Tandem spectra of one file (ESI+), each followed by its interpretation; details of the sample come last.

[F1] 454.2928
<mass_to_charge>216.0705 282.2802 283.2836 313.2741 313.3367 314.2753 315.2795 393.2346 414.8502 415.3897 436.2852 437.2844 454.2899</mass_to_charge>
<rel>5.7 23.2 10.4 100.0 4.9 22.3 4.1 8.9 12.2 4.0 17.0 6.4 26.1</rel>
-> Lipid: LPE 16:0 (C21H44NO7P, [M+H]+). The spectrum gives chain length, not branching or attachment site. tR 392 s.
Annotated peaks: 454.2899 = C21H45NO7P+ (precursor); 436.2852 = C21H43NO6P+ (loss of H2O); 313.2741 = C19H37O3+; 282.2802 = C18H36NO+

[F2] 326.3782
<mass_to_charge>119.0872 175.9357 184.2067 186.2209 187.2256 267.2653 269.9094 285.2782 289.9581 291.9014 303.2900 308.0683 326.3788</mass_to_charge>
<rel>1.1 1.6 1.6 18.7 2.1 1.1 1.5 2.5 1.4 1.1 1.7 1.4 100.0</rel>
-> Didecyl-dimethylammonium, CCCCCCCCCC[N+](C)(C)CCCCCCCCCC or a close isomer (C22H48N, [M]+). Estimated probability 0.92. tR 504 s.
Possible structures for C22H48N [M]+ (probability): Didecyl-dimethylammonium, CCCCCCCCCC[N+](C)(C)CCCCCCCCCC: 0.39; something else: 0.61
Annotated peaks: 326.3788 = C22H48N+ (precursor); 186.2209 = C12H28N+; 184.2067 = C12H26N+

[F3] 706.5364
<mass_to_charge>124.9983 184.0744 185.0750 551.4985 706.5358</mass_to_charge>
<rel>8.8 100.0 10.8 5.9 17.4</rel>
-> Fragments are those of a phosphatidylcholine. Mass fits PC 30:0, C38H76NO8P, as [M+H]+. tR 611 s.
Annotated peaks: 706.5358 = C38H77NO8P+ (precursor); 124.9983 = C2H6O4P+

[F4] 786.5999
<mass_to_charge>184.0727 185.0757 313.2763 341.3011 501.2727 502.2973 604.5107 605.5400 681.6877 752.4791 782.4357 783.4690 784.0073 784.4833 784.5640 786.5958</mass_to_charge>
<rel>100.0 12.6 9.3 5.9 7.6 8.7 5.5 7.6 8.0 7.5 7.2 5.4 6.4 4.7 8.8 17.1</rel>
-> Fragments are those of a phosphatidylcholine. Mass fits PC 36:2, C44H84NO8P, as [M+H]+. Only the total of carbons and double bonds is known. tR 617 s.
Annotated peaks: 786.5958 = C44H85NO8P+ (precursor); 502.2973 = C25H45NO7P+; 313.2763 = C19H37O3+; 184.0727 = C5H15NO4P+

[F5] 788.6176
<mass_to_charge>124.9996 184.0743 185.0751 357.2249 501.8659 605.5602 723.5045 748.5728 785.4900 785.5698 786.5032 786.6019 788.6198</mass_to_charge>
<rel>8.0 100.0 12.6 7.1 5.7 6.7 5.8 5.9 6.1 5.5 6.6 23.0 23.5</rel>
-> Fragments are those of a phosphatidylcholine. Mass fits PC 36:1, C44H86NO8P, as [M+H]+. tR 643 s.
Annotated peaks: 788.6198 = C44H87NO8P+ (precursor); 124.9996 = C2H6O4P+

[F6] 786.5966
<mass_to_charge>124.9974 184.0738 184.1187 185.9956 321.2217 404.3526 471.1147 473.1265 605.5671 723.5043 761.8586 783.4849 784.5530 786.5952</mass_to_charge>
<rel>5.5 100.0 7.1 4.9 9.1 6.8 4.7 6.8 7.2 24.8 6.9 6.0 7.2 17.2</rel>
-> Lipid: PC 36:2 (C44H84NO8P, [M+H]+). tR 652 s.
Annotated peaks: 786.5952 = C44H85NO8P+ (precursor); 404.3526 = C26H46NO2+; 185.9956 = C6H5NO4P+; 184.0738 = C5H15NO4P+

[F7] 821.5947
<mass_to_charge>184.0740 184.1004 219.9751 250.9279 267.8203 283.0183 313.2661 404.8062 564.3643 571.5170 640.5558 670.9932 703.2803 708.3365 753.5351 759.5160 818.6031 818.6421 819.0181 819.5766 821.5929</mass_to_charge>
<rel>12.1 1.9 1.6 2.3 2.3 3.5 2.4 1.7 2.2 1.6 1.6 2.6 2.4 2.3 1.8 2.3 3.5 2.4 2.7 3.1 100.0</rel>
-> Not annotated. tR 657 s.

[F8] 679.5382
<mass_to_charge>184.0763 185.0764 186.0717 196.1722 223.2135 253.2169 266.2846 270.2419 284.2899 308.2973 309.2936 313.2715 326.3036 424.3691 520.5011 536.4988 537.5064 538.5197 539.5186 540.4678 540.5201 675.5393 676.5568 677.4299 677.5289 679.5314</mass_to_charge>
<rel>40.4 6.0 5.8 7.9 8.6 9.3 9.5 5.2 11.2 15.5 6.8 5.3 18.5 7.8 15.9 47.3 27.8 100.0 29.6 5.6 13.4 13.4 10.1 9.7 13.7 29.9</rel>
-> Ion formula C36H76N2O7P+; adduct and structure open. Estimated probability 0.97. tR 670 s.
Annotated peaks: 539.5186 = C33H67N2O3+; 538.5197 = C34H68NO3+; 326.3036 = C20H40NO2+; 313.2715 = C19H37O3+; 309.2936 = C19H37N2O+; 308.2973 = C20H38NO+; 270.2419 = C16H32NO2+; 266.2846 = C18H36N+; 253.2169 = C16H29O2+; 196.1722 = C12H22NO+; 184.0763 = C12H10NO+

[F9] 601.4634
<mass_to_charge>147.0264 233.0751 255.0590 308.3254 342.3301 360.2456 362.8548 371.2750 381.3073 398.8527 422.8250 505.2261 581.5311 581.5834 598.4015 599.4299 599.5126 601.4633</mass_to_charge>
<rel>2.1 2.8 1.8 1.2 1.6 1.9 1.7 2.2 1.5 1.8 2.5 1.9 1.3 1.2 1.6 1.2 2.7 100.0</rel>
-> No annotation. tR 671 s.

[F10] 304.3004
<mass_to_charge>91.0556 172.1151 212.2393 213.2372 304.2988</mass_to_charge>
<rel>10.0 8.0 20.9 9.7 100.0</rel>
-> Ion formula C21H38N+; adduct and structure open. Estimated probability 1.00. tR 673 s.
Annotated peaks: 304.2988 = C21H38N+ (precursor); 212.2393 = C14H30N+ (loss of C7H8); 91.0556 = C7H7+

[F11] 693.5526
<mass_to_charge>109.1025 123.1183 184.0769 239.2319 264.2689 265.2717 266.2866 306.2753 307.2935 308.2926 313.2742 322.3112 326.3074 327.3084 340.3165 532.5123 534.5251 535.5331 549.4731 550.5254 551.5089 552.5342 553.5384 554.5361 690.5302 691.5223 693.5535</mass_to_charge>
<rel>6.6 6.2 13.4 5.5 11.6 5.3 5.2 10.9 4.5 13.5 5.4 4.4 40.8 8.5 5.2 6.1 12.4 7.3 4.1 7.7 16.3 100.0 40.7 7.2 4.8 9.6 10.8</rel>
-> Ion formula C37H78N2O7P+; adduct and structure open. Estimated probability 0.92. tR 679 s.
Annotated peaks: 693.5535 = C37H78N2O7P+ (precursor); 552.5342 = C35H70NO3+; 534.5251 = C35H68NO2+; 532.5123 = C35H66NO2+; 326.3074 = C20H40NO2+; 322.3112 = C21H40NO+; 308.2926 = C20H38NO+; 266.2866 = C18H36N+; 264.2689 = C18H34N+; 184.0769 = C12H10NO+; 123.1183 = C9H15+; 109.1025 = C8H13+

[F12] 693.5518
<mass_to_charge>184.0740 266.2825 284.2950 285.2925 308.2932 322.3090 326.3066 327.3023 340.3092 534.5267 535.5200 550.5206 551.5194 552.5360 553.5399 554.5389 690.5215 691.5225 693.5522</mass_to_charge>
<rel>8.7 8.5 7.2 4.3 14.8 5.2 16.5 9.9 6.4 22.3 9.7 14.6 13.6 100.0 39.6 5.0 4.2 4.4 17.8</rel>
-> Ion formula C37H78N2O7P+; adduct and structure open. Estimated probability 0.92. tR 711 s.
Annotated peaks: 693.5522 = C37H78N2O7P+ (precursor); 552.5360 = C35H70NO3+; 551.5194 = C34H67N2O3+; 550.5206 = C35H68NO3+; 535.5200 = C34H67N2O2+; 534.5267 = C35H68NO2+; 326.3066 = C20H40NO2+; 322.3090 = C21H40NO+; 308.2932 = C20H38NO+; 285.2925 = C17H37N2O+; 284.2950 = C18H38NO+; 266.2825 = C18H36N+

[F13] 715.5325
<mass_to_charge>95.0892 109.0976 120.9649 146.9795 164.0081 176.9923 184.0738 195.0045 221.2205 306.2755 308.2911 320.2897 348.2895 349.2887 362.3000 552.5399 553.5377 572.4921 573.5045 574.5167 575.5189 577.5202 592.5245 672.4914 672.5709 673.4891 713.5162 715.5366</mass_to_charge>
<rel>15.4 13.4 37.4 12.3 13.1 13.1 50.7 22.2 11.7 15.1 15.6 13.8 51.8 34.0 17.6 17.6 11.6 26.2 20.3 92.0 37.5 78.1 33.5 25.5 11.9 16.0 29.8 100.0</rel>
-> Ion formula C37H77N2NaO7P+; adduct and structure open. This ion alone may not settle the call. Estimated probability 0.93. tR 713 s.
Annotated peaks: 715.5366 = C37H77N2NaO7P+ (precursor); 673.4891 = C34H71N2NaO7P+ (loss of C3H6); 672.4914 = C35H72NNaO7P+ (loss of C2H5N); 574.5167 = C35H69NNaO3+; 320.2897 = C19H39NNaO+; 308.2911 = C18H39NNaO+; 306.2755 = C18H37NNaO+; 164.0081 = C2H8NNaO4P+

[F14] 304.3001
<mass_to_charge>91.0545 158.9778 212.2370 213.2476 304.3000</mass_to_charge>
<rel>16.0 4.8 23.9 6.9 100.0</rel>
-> Benzododecinium, CCCCCCCCCCCC[N+](C)(C)Cc1ccccc1 or a close isomer (C21H38N, [M]+). Estimated probability 0.96. tR 741 s.
Possible structures for C21H38N [M]+ (probability): Benzododecinium, CCCCCCCCCCCC[N+](C)(C)Cc1ccccc1: 0.96; something else: 0.04
Annotated peaks: 304.3000 = C21H38N+ (precursor); 212.2370 = C14H30N+ (loss of C7H8); 91.0545 = C7H7+

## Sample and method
Instrument: maXis
This injection: time: day 14 (visit 2); method: C18 reversed-phase UPLC, maXis Q-TOF, positive ESI; clinical group: chronic periodontitis
Study: Periodontitis
Keywords: periodontitis
